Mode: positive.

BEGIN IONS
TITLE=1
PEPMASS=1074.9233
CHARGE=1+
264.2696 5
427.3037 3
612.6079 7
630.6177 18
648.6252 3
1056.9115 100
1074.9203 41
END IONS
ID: Fragment formulas: 1056.9115 C66H122NO8+, 630.6177 C42H80NO2+, 612.6079 C42H78NO+. Likely formula C66H123NO9 ([M+H]+, ion C66H124NO9+). Likely class: Sphingolipids. Retention time: 597 s.
Structure candidates for C66H123NO9 [M+H]+, most likely first: CCCCCCC=CCCCCCCCCCC(=O)OC1C(OCC(NC(=O)CCCCCCCCCCCCCC=CCCCCCCCC)C(O)C=CCCCCCCCCCCCCC)OC(CO)C(O)C1O (in silico) (0.17) | something else (0.83)

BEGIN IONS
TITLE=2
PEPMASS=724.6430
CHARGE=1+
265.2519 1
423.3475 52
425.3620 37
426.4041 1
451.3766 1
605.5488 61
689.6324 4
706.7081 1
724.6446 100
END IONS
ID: Fragment formulas: 605.5488 C39H73O4+, 425.3620 C26H49O4+, 423.3475 C26H47O4+. Likely formula C44H82O6 ([M+NH4]+, ion C44H86NO6+). Likely class: Glycerolipids. Retention time: 570 s.

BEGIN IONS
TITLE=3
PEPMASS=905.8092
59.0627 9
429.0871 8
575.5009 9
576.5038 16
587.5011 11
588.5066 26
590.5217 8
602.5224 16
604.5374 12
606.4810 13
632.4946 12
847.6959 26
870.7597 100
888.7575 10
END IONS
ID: Unassigned. Retention time: 561 s.

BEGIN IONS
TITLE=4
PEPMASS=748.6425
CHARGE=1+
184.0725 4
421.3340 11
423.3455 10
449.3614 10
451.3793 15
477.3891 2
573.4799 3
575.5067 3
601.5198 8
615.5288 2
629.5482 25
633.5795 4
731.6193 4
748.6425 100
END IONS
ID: Assigned ions: 629.5482 C41H73O4+, 451.3793 C28H51O4+, 449.3614 C28H49O4+, 421.3340 C26H45O4+. Lipid: TG 43:3 (C46H82O6, [M+NH4]+). Retention time: 552 s.

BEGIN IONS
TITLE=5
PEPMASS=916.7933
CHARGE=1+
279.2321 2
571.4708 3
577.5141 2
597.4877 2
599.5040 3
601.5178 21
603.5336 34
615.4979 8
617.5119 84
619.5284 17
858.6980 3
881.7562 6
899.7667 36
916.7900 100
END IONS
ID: Losses: H3N (ammonia) to 899.7667. Tentative: TG 54:4;O (C57H102O7, [M+NH4]+). Class: triacylglycerol. Retention time: 581 s.

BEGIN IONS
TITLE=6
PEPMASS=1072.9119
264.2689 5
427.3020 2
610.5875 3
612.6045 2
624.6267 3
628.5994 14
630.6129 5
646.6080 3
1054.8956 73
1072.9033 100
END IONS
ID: Not annotated. Retention time: 587 s.

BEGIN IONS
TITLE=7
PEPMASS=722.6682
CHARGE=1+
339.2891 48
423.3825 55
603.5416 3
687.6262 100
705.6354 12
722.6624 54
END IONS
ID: Fragments: 687.6262 C45H83O4+, 423.3825 C27H51O3+, 339.2891 C21H39O3+. Likely formula C45H84O5 ([M+NH4]+, ion C45H88NO5+). Likely class: Glycerolipids. Retention time: 562 s.

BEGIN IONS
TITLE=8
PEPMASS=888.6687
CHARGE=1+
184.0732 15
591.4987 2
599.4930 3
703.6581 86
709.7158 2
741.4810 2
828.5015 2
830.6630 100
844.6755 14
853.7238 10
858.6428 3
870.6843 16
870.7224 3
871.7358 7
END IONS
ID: Peaks explained: 844.6755 C48H95NO8P+, 830.6630 C47H93NO8P+. Level 3: PS 43:1 | C49H94NO10P | [M+H]+. Retention time: 522 s.

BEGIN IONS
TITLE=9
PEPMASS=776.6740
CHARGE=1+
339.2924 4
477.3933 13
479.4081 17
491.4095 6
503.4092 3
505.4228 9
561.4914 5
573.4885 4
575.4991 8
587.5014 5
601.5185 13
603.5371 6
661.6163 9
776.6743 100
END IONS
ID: Assigned ions: 661.6163 C43H81O4+, 601.5185 C39H69O4+, 505.4228 C32H57O4+, 491.4095 C31H55O4+, 479.4081 C30H55O4+, 477.3933 C30H53O4+. Composition C48H90NO6+; not identified further. Likely class: Glycerolipids. Retention time: 572 s.

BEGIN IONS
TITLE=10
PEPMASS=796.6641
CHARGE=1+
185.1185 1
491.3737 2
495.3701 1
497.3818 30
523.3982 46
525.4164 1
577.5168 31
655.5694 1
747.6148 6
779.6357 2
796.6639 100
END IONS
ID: Peaks explained: 747.6148 C46H83O7+, 577.5168 C37H69O4+, 523.3982 C31H55O6+, 497.3818 C29H53O6+. Likely formula C47H86O8 ([M+NH4]+, ion C47H90NO8+). Likely class: Glycerolipids. Retention time: 525 s.
Structure candidates for C47H86O8 [M+NH4]+, most likely first: CCCCCCCCC=CCCCCCCCC(=O)OCC(COC(=O)CCCCCCCCCCCCCCC)OC(=O)CCCCCCCC(=O)OC (in silico) (0.10) | CCCCCCCCC=CCCCCCCCC(=O)OC(COC(=O)CCCCCCCCCCCCCCC)COC(=O)CCCCCCCC(=O)OC (in silico) (0.08) | something else (0.82)

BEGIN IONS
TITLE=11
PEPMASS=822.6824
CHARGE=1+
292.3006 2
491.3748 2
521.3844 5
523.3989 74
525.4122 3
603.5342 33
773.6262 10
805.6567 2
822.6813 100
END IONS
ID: Assigned ions: 773.6262 C48H85O7+, 603.5342 C39H71O4+, 523.3989 C31H55O6+. Likely formula C49H88O8 ([M+NH4]+, ion C49H92NO8+). Likely class: Glycerolipids. Retention time: 527 s.
Structure candidates for C49H88O8 [M+NH4]+, most likely first: CCCCCCCCC=CCCCCCCCC(=O)OCC(COC(=O)CCCCCCCC=CCCCCCCCC)OC(=O)CCCCCCCC(=O)OC (in silico) (0.07) | CCCCCCCCC=CCCCCCCCC(=O)OCC(COC(=O)CCCCCCCC(=O)OC)OC(=O)CCCCCCCC=CCCCCCCCC (in silico) (0.06) | something else (0.87)

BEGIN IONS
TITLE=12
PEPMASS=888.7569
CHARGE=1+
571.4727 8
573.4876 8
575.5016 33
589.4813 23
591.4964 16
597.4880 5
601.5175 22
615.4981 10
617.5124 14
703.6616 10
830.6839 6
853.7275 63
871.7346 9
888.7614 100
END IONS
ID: Main product ions: 853.7275 C55H97O6+, 589.4813 C37H65O5+, 575.5016 C37H67O4+. Likely formula C55H98O7 ([M+NH4]+, ion C55H102NO7+). Likely class: Glycerolipids. Retention time: 548 s.

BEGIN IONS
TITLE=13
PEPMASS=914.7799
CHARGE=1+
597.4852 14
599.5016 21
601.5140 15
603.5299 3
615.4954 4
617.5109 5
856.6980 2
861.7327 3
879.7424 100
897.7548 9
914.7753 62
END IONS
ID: Likely formula C57H100O7 ([M+NH4]+, ion C57H104NO7+). Likely class: Glycerolipids. Retention time: 545 s.

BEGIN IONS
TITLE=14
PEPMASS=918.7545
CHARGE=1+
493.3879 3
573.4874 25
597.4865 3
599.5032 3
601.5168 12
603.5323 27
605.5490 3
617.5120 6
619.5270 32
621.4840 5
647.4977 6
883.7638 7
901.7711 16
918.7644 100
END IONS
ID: Fragment formulas: 619.5270 C39H71O5+, 603.5323 C39H71O4+, 573.4874 C37H65O4+. Ion formula probably C59H100NO6+. Retention time: 596 s.

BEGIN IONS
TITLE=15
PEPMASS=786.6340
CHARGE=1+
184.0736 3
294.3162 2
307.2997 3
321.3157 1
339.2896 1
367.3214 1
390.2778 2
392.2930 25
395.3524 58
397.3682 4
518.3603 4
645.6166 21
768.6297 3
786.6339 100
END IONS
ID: Fragment formulas: 645.6166 C43H81O3+, 518.3603 C27H53NO6P+, 397.3682 C25H49O3+, 395.3524 C25H47O3+. Composition C45H89NO7P+; not identified further. Likely class: Glycerophospholipids. Retention time: 530 s.

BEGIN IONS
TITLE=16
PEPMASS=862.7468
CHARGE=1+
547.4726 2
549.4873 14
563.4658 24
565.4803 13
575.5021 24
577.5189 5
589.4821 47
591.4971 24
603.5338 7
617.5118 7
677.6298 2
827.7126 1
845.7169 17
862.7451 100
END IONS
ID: Fragments: 591.4971 C37H67O5+, 589.4821 C37H65O5+, 575.5021 C37H67O4+. Composition C53H100NO7+; not identified further. Likely class: Glycerolipids. Retention time: 558 s.

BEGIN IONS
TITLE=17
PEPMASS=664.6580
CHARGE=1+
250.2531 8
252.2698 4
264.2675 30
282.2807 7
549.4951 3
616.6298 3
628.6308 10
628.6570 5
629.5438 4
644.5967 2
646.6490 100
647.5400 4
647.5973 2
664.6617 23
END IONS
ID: Assigned ions: 646.6490 C43H84NO2+, 282.2807 C18H36NO+, 264.2675 C18H34N+, 252.2698 C17H34N+, 250.2531 C17H32N+. ceramide; Cer 18:1;O2/25:0; C43H85NO3; [M+H]+. Retention time: 552 s.

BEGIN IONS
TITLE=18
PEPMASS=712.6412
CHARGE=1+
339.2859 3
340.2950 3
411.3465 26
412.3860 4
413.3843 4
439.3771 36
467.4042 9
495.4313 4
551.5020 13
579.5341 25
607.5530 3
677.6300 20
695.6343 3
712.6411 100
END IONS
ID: Fragments: 439.3771 C27H51O4+, 411.3465 C25H47O4+. Composition C43H86NO6+; not identified further. Likely class: Glycerolipids. Retention time: 575 s.

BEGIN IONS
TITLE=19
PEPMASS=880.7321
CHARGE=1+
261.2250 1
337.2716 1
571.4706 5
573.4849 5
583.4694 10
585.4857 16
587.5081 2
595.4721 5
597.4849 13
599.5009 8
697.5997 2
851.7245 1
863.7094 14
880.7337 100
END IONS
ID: Peaks explained: 863.7094 C56H95O6+, 597.4849 C39H65O4+, 585.4857 C38H65O4+. triacylglycerol; TG 53:7; C56H94O6; [M+NH4]+. Retention time: 588 s.

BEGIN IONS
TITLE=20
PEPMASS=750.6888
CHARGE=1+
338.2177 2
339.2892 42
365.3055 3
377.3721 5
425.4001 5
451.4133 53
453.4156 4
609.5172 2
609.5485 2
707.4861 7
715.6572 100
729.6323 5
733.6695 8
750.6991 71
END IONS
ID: Fragment formulas: 715.6572 C47H87O4+, 451.4133 C29H55O3+. Likely formula C47H88O5 ([M+NH4]+, ion C47H92NO5+). Likely class: Glycerolipids. Retention time: 583 s.

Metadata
Species: Mus musculus
Run details: method: QTOF positive mode; time: 36 weeks of age; material: sciatic nerve; genotype: ob/+ heterozygote; treatment: high-fat diet (54% kcal lard); strain: BTBR
Dataset: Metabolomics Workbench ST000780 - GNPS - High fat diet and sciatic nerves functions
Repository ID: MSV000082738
